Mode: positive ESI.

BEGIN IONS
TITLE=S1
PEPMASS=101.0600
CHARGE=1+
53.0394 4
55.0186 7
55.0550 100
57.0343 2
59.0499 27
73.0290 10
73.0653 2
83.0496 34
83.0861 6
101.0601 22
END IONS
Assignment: C5H9O2+; most likely C5H8O2 as [M+H]+. No structure assigned. It comes off at 1 s.
Peak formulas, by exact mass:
- 101.0601: C5H9O2+ (precursor)
- 83.0496: C5H7O+
- 73.0290: C3H5O2+
- 59.0499: C3H7O+
- 55.0550: C4H7+
- 55.0186: C3H3O+
Structure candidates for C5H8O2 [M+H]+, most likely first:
- 0.48 5-valerolactone, O=C1CCCCO1
- 0.09 pent-2-enoic acid, CCC=CC(=O)O
- 0.05 4-ethyloxetan-2-one, CCC1CC(=O)O1
- 0.38 not listed

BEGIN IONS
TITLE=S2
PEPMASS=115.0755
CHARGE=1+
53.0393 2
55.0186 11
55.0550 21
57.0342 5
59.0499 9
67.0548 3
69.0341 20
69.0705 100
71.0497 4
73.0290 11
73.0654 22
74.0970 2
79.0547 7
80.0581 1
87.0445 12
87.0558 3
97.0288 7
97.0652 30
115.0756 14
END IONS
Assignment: C6H11O2+; most likely C6H10O2 as [M+H]+. No structure assigned. Class: Lactones. It comes off at 1 s.
Peak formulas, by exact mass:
- 115.0756: C6H11O2+ (precursor)
- 97.0652: C6H9O+
- 87.0445: C4H7O2+
- 79.0547: C6H7+
- 73.0654: C4H9O+
- 73.0290: C3H5O2+
- 69.0705: C5H9+
- 69.0341: C4H5O+
- 59.0499: C3H7O+
- 57.0342: C3H5O+
- 55.0550: C4H7+
- 55.0186: C3H3O+

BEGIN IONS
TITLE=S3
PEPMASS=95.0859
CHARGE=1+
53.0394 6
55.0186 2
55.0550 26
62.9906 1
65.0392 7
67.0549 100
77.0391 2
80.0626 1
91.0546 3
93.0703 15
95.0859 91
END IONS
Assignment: Composition C7H11+; not identified further. It comes off at 1 s.
Peak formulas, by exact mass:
- 95.0859: C7H11+ (precursor)
- 67.0549: C5H7+
- 65.0392: C5H5+
- 55.0550: C4H7+
- 53.0394: C4H5+
Structure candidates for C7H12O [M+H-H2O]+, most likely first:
- 0.13 2E,4Z-Heptadien-1-ol, CCC=CC=CCO
- 0.87 not listed

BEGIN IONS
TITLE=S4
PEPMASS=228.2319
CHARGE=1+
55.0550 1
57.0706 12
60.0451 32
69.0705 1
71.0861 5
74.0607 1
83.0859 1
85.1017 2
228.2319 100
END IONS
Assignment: C14H30NO+; most likely C14H29NO as [M+H]+. No structure assigned. It comes off at 2 s.
Peak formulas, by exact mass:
- 228.2319: C14H30NO+ (precursor)
- 85.1017: C6H13+
- 71.0861: C5H11+
- 60.0451: C2H6NO+
- 57.0706: C4H9+
Structure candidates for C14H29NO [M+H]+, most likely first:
- 0.48 N-dodecylacetamide, CCCCCCCCCCCCNC(C)=O
- 0.52 not listed

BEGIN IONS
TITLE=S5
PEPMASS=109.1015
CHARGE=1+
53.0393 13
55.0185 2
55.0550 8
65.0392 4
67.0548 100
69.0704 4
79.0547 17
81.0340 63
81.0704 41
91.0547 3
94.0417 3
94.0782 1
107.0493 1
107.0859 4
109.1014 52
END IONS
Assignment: Composition C8H13+; not identified further. It comes off at 2 s.
Peak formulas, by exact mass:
- 109.1014: C8H13+ (precursor)
- 81.0704: C6H9+
- 79.0547: C6H7+
- 67.0548: C5H7+
- 55.0550: C4H7+
- 53.0393: C4H5+

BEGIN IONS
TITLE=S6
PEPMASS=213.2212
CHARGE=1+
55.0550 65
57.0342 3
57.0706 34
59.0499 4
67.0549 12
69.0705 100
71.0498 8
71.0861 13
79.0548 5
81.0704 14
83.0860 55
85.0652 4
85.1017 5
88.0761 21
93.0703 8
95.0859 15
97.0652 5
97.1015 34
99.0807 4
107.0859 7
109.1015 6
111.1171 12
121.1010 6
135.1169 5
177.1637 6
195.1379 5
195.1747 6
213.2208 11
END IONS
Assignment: C14H29O+; most likely C14H28O as [M+H]+. No structure assigned. It comes off at 3 s.
Peak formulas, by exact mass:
- 213.2208: C14H29O+ (precursor)
- 111.1171: C8H15+
- 109.1015: C8H13+
- 99.0807: C6H11O+
- 97.1015: C7H13+
- 95.0859: C7H11+
- 85.1017: C6H13+
- 85.0652: C5H9O+
- 83.0860: C6H11+
- 81.0704: C6H9+
- 71.0861: C5H11+
- 71.0498: C4H7O+
- 69.0705: C5H9+
- 67.0549: C5H7+
- 57.0706: C4H9+
- 55.0550: C4H7+

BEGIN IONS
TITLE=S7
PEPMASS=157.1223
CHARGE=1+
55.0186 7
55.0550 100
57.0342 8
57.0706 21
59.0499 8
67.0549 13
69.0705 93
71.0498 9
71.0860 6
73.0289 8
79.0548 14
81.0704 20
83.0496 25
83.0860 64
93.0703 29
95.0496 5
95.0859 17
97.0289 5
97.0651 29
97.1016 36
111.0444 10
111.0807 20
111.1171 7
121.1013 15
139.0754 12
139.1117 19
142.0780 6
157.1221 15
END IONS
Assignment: C9H17O2+; most likely C9H16O2 as [M+H]+. No structure assigned. Class: Lactones. It comes off at 3 s.
Peak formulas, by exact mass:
- 157.1221: C9H17O2+ (precursor)
- 139.1117: C9H15O+
- 121.1013: C9H13+
- 111.1171: C8H15+
- 111.0807: C7H11O+
- 97.1016: C7H13+
- 97.0651: C6H9O+
- 95.0859: C7H11+
- 95.0496: C6H7O+
- 93.0703: C7H9+
- 83.0860: C6H11+
- 83.0496: C5H7O+
- 81.0704: C6H9+
- 79.0548: C6H7+
- 73.0289: C3H5O2+
- 71.0860: C5H11+
- 71.0498: C4H7O+
- 69.0705: C5H9+
- 67.0549: C5H7+
- 59.0499: C3H7O+
- 57.0706: C4H9+
- 57.0342: C3H5O+
- 55.0550: C4H7+
- 55.0186: C3H3O+
Structure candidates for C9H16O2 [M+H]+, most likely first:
- 0.07 Hept-trans-2-en-1-yl acetate, CCCCC=CCOC(C)=O
- 0.06 hex-2-en-1-yl propanoate, CCCC=CCOC(=O)CC
- 0.04 Delta-nonalactone, CCCCC1CCCC(=O)O1
- 0.03 Allyl hexanoate, C=CCOC(=O)CCCCC
- 0.80 not listed

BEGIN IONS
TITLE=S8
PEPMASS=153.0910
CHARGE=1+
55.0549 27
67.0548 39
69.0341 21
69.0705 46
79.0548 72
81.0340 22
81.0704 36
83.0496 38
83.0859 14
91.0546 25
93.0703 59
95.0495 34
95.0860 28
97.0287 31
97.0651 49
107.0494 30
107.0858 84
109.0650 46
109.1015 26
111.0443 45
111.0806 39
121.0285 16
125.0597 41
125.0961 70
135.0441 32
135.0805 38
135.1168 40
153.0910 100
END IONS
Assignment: Composition C9H13O2+; not identified further. It comes off at 4 s.
Peak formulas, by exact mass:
- 153.0910: C9H13O2+ (precursor)
- 135.0805: C9H11O+
- 125.0961: C8H13O+
- 125.0597: C7H9O2+
- 111.0806: C7H11O+
- 111.0443: C6H7O2+
- 109.1015: C8H13+
- 109.0650: C7H9O+
- 107.0858: C8H11+
- 107.0494: C7H7O+
- 97.0651: C6H9O+
- 97.0287: C5H5O2+
- 95.0860: C7H11+
- 95.0495: C6H7O+
- 93.0703: C7H9+
- 91.0546: C7H7+
- 83.0859: C6H11+
- 83.0496: C5H7O+
- 81.0704: C6H9+
- 81.0340: C5H5O+
- 79.0548: C6H7+
- 69.0705: C5H9+
- 69.0341: C4H5O+
- 67.0548: C5H7+
- 55.0549: C4H7+

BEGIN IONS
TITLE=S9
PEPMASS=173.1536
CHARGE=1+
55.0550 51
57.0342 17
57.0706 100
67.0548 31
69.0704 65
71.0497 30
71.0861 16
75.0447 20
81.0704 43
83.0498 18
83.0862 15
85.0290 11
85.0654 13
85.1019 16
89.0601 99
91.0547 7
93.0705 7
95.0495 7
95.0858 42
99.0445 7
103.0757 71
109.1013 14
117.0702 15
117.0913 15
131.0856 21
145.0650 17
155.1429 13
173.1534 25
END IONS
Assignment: Composition C10H21O2+; not identified further. Class: Fatty Acyls. It comes off at 4 s.
Peak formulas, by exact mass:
- 173.1534: C10H21O2+ (precursor)
- 155.1429: C10H19O+
- 117.0913: C6H13O2+
- 109.1013: C8H13+
- 103.0757: C5H11O2+
- 95.0858: C7H11+
- 93.0705: C7H9+
- 85.1019: C6H13+
- 85.0654: C5H9O+
- 83.0862: C6H11+
- 83.0498: C5H7O+
- 81.0704: C6H9+
- 75.0447: C3H7O2+
- 71.0861: C5H11+
- 71.0497: C4H7O+
- 69.0704: C5H9+
- 67.0548: C5H7+
- 57.0706: C4H9+
- 57.0342: C3H5O+
- 55.0550: C4H7+

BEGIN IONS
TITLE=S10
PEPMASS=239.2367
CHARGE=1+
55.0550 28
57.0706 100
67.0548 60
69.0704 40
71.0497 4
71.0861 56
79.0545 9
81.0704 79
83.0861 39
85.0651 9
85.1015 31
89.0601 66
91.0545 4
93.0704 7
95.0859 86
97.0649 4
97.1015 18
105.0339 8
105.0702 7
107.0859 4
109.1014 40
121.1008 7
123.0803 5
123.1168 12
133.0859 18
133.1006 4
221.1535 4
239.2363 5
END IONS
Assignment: Composition C16H31O+; not identified further. It comes off at 5 s.
Peak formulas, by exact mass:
- 239.2363: C16H31O+ (precursor)
- 123.1168: C9H15+
- 121.1008: C9H13+
- 109.1014: C8H13+
- 107.0859: C8H11+
- 97.1015: C7H13+
- 97.0649: C6H9O+
- 95.0859: C7H11+
- 93.0704: C7H9+
- 85.1015: C6H13+
- 85.0651: C5H9O+
- 83.0861: C6H11+
- 81.0704: C6H9+
- 79.0545: C6H7+
- 71.0861: C5H11+
- 71.0497: C4H7O+
- 69.0704: C5H9+
- 67.0548: C5H7+
- 57.0706: C4H9+
- 55.0550: C4H7+

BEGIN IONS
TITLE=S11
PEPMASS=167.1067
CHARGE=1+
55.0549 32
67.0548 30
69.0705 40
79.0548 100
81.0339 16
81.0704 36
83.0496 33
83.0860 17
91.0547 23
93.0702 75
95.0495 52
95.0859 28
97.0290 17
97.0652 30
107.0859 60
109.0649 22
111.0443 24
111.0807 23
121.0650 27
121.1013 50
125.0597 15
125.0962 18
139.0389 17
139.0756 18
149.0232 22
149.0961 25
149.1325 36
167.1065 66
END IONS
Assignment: Composition C10H15O2+; not identified further. It comes off at 5 s.
Peak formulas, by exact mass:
- 167.1065: C10H15O2+ (precursor)
- 149.0961: C10H13O+
- 139.0756: C8H11O2+
- 125.0962: C8H13O+
- 125.0597: C7H9O2+
- 121.1013: C9H13+
- 121.0650: C8H9O+
- 111.0807: C7H11O+
- 111.0443: C6H7O2+
- 109.0649: C7H9O+
- 107.0859: C8H11+
- 97.0652: C6H9O+
- 97.0290: C5H5O2+
- 95.0859: C7H11+
- 95.0495: C6H7O+
- 93.0702: C7H9+
- 91.0547: C7H7+
- 83.0860: C6H11+
- 83.0496: C5H7O+
- 81.0704: C6H9+
- 81.0339: C5H5O+
- 79.0548: C6H7+
- 69.0705: C5H9+
- 67.0548: C5H7+
- 55.0549: C4H7+

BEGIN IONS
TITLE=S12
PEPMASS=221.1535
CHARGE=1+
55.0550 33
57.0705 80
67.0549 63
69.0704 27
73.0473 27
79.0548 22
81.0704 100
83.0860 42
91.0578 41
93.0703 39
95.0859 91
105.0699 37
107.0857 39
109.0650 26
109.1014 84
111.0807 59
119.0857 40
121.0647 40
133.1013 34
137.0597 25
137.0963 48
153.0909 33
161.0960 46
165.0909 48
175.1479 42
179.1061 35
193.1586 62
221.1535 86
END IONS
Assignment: Composition C14H21O2+; not identified further. It comes off at 5 s.
Peak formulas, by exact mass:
- 221.1535: C14H21O2+ (precursor)
- 193.1586: C13H21O+
- 179.1061: C11H15O2+
- 175.1479: C13H19+
- 165.0909: C10H13O2+
- 161.0960: C11H13O+
- 153.0909: C9H13O2+
- 137.0963: C9H13O+
- 137.0597: C8H9O2+
- 133.1013: C10H13+
- 121.0647: C8H9O+
- 119.0857: C9H11+
- 111.0807: C7H11O+
- 109.1014: C8H13+
- 109.0650: C7H9O+
- 107.0857: C8H11+
- 105.0699: C8H9+
- 95.0859: C7H11+
- 93.0703: C7H9+
- 83.0860: C6H11+
- 81.0704: C6H9+
- 79.0548: C6H7+
- 69.0704: C5H9+
- 67.0549: C5H7+
- 57.0705: C4H9+
- 55.0550: C4H7+

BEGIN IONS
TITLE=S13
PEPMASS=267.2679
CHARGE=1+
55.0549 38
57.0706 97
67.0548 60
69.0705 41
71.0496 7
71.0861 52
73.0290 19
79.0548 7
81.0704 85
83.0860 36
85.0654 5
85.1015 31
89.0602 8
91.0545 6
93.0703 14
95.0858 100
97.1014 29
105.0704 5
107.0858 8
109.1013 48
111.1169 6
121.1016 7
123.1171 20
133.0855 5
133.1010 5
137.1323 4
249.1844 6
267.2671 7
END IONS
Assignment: Composition C18H35O+; not identified further. Class: Fatty Acyls. It comes off at 6 s.
Peak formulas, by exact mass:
- 267.2671: C18H35O+ (precursor)
- 137.1323: C10H17+
- 123.1171: C9H15+
- 121.1016: C9H13+
- 111.1169: C8H15+
- 109.1013: C8H13+
- 107.0858: C8H11+
- 97.1014: C7H13+
- 95.0858: C7H11+
- 93.0703: C7H9+
- 85.1015: C6H13+
- 85.0654: C5H9O+
- 83.0860: C6H11+
- 81.0704: C6H9+
- 79.0548: C6H7+
- 71.0861: C5H11+
- 71.0496: C4H7O+
- 69.0705: C5H9+
- 67.0548: C5H7+
- 57.0706: C4H9+
- 55.0549: C4H7+

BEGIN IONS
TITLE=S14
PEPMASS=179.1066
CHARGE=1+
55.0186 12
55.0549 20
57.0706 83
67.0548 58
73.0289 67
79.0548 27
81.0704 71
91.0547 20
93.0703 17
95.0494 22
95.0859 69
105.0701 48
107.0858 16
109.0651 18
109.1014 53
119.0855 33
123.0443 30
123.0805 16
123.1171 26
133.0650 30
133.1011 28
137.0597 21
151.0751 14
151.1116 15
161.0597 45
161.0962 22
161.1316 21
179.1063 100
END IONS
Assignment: Composition C11H15O2+; not identified further. May be an in-source fragment. Co-elutes with S12, which gives this ion as a fragment: possibly formed in the source. It comes off at 6 s.
Peak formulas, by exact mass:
- 179.1063: C11H15O2+ (precursor)
- 161.0962: C11H13O+
- 151.1116: C10H15O+
- 151.0751: C9H11O2+
- 137.0597: C8H9O2+
- 133.1011: C10H13+
- 133.0650: C9H9O+
- 123.1171: C9H15+
- 123.0805: C8H11O+
- 123.0443: C7H7O2+
- 119.0855: C9H11+
- 109.1014: C8H13+
- 109.0651: C7H9O+
- 107.0858: C8H11+
- 105.0701: C8H9+
- 95.0859: C7H11+
- 95.0494: C6H7O+
- 93.0703: C7H9+
- 91.0547: C7H7+
- 81.0704: C6H9+
- 79.0548: C6H7+
- 73.0289: C3H5O2+
- 67.0548: C5H7+
- 57.0706: C4H9+
- 55.0549: C4H7+
- 55.0186: C3H3O+

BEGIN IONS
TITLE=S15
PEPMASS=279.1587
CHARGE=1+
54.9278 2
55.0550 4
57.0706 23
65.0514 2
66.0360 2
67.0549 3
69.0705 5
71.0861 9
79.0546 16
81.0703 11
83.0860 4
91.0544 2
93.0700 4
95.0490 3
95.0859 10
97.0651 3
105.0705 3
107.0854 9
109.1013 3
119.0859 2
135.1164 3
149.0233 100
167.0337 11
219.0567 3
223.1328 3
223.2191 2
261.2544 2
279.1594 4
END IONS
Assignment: C16H23O4+; most likely C16H22O4 as [M+H]+. No structure assigned. It comes off at 6 s.
Peak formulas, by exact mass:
- 279.1594: C16H23O4+ (precursor)
- 167.0337: C8H7O4+
- 149.0233: C8H5O3+
- 107.0854: C8H11+
- 95.0859: C7H11+
- 93.0700: C7H9+
- 81.0703: C6H9+
- 79.0546: C6H7+
- 71.0861: C5H11+
- 69.0705: C5H9+
- 57.0706: C4H9+
- 55.0550: C4H7+
Structure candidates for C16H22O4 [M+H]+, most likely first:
- 0.05 Mono(2-ethylhexyl) terephthalate, CCCCC(CC)COC(=O)c1ccc(C(=O)O)cc1
- 0.04 Dibutyl terephthalate, CCCCOC(=O)c1ccc(C(=O)OCCCC)cc1
- 0.04 bis(2-methylpropyl) benzene-1,4-dicarboxylate, CC(C)COC(=O)c1ccc(C(=O)OCC(C)C)cc1
- 0.87 not listed

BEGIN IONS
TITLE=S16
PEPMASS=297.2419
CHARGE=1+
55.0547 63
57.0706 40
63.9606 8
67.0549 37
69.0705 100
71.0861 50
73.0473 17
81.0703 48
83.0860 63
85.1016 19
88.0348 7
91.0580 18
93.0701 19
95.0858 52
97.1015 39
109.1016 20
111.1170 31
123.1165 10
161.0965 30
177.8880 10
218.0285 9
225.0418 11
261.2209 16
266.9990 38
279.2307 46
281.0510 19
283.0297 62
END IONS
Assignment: Composition C18H33O3+; not identified further. It comes off at 6 s.
Peak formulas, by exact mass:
- 261.2209: C18H29O+
- 161.0965: C11H13O+
- 123.1165: C9H15+
- 111.1170: C8H15+
- 109.1016: C8H13+
- 97.1015: C7H13+
- 95.0858: C7H11+
- 93.0701: C7H9+
- 85.1016: C6H13+
- 83.0860: C6H11+
- 81.0703: C6H9+
- 71.0861: C5H11+
- 69.0705: C5H9+
- 67.0549: C5H7+
- 57.0706: C4H9+
- 55.0547: C4H7+

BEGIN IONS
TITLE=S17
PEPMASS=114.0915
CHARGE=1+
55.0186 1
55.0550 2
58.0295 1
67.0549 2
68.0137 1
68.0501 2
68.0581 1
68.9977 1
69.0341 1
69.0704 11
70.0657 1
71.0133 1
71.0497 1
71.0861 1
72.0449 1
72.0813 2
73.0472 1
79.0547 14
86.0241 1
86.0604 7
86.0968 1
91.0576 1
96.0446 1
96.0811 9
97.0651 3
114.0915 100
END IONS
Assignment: Composition C6H12NO+; not identified further. It comes off at 6 s.
Peak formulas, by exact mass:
- 114.0915: C6H12NO+ (precursor)
- 97.0651: C6H9O+
- 96.0811: C6H10N+
- 86.0968: C5H12N+
- 86.0604: C4H8NO+
- 79.0547: C6H7+
- 72.0813: C4H10N+
- 72.0449: C3H6NO+
- 71.0861: C5H11+
- 71.0497: C4H7O+
- 70.0657: C4H8N+
- 69.0704: C5H9+
- 69.0341: C4H5O+
- 68.0501: C4H6N+
- 67.0549: C5H7+
- 58.0295: C2H4NO+
- 55.0550: C4H7+
- 55.0186: C3H3O+

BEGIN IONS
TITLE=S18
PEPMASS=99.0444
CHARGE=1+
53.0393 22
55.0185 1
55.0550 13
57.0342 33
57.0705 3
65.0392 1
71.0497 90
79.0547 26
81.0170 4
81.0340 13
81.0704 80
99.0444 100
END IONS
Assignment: Composition C5H7O2+; not identified further. It comes off at 7 s.
Peak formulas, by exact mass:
- 99.0444: C5H7O2+ (precursor)
- 81.0340: C5H5O+
- 71.0497: C4H7O+
- 57.0342: C3H5O+
- 55.0550: C4H7+
- 53.0393: C4H5+
Structure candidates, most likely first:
- 0.30 Levulinic acid, CC(=O)CCC(=O)O as [M+H-H2O]+
- 0.05 2-methylbut-2-enedial, CC(C=O)=CC=O as [M+H]+
- 0.03 alpha-Angelica lactone, CC1=CCC(=O)O1 as [M+H]+
- 0.62 not listed

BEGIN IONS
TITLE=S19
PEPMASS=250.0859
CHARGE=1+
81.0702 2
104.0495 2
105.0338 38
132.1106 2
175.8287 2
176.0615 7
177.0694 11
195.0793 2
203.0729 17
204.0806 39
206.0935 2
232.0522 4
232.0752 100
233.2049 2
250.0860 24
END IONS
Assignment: Level 2: 2-Cyano-3,3-diphenylacrylic acid | C16H11NO2 | [M+H]+ | N#CC(C(=O)O)=C(c1ccccc1)c1ccccc1. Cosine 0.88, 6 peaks. It comes off at 7 s.
Peak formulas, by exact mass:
- 250.0860: C16H12NO2+ (precursor)
- 232.0752: C16H10NO+
- 204.0806: C15H10N+
- 203.0729: C15H9N+•
- 177.0694: C14H9+
- 105.0338: C7H5O+

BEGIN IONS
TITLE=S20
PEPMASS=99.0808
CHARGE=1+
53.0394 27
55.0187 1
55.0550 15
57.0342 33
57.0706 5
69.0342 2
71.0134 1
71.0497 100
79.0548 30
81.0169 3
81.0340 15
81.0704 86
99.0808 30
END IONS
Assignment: C6H11O+; most likely C6H10O as [M+H]+. No structure assigned. Class: Organooxygen compounds. It comes off at 8 s.
Peak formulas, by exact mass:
- 99.0808: C6H11O+ (precursor)
- 81.0704: C6H9+
- 71.0497: C4H7O+
- 57.0706: C4H9+
- 57.0342: C3H5O+
- 55.0550: C4H7+
- 53.0394: C4H5+
Structure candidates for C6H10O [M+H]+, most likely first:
- 0.32 hexenal, CCCC=CC=O
- 0.13 Cyclohexanone, O=C1CCCCC1
- 0.04 4-hexen-3-one, CC=CC(=O)CC
- 0.51 not listed

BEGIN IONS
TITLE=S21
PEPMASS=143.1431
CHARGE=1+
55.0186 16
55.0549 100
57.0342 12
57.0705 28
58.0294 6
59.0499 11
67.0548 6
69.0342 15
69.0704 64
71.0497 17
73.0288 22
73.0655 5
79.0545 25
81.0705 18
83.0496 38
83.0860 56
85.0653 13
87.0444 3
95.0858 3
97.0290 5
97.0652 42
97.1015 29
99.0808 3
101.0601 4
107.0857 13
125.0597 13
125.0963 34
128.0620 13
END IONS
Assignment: C9H19O+; most likely C9H18O as [M+H]+. No structure assigned. It comes off at 9 s.
Peak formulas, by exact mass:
- 97.1015: C7H13+
- 85.0653: C5H9O+
- 83.0860: C6H11+
- 81.0705: C6H9+
- 73.0655: C4H9O+
- 71.0497: C4H7O+
- 69.0704: C5H9+
- 67.0548: C5H7+
- 59.0499: C3H7O+
- 57.0705: C4H9+
- 57.0342: C3H5O+
- 55.0549: C4H7+

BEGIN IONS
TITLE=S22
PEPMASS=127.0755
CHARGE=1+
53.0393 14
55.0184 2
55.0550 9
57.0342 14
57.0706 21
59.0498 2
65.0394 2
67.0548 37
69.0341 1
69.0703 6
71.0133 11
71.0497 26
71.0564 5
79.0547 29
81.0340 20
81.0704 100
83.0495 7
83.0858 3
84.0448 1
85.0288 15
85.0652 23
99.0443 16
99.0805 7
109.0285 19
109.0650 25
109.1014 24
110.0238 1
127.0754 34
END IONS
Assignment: C7H11O2+; most likely C7H10O2 as [M+H]+. No structure assigned. It comes off at 9 s.
Peak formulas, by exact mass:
- 127.0754: C7H11O2+ (precursor)
- 109.0650: C7H9O+
- 99.0805: C6H11O+
- 99.0443: C5H7O2+
- 85.0652: C5H9O+
- 85.0288: C4H5O2+
- 83.0495: C5H7O+
- 81.0704: C6H9+
- 81.0340: C5H5O+
- 79.0547: C6H7+
- 71.0497: C4H7O+
- 71.0133: C3H3O2+
- 69.0703: C5H9+
- 67.0548: C5H7+
- 57.0706: C4H9+
- 57.0342: C3H5O+
- 55.0550: C4H7+
- 53.0393: C4H5+

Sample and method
Mass spectrometer: Q Exactive
Method: polar C18, positive mode, Q Exactive
Run type: blank
Study: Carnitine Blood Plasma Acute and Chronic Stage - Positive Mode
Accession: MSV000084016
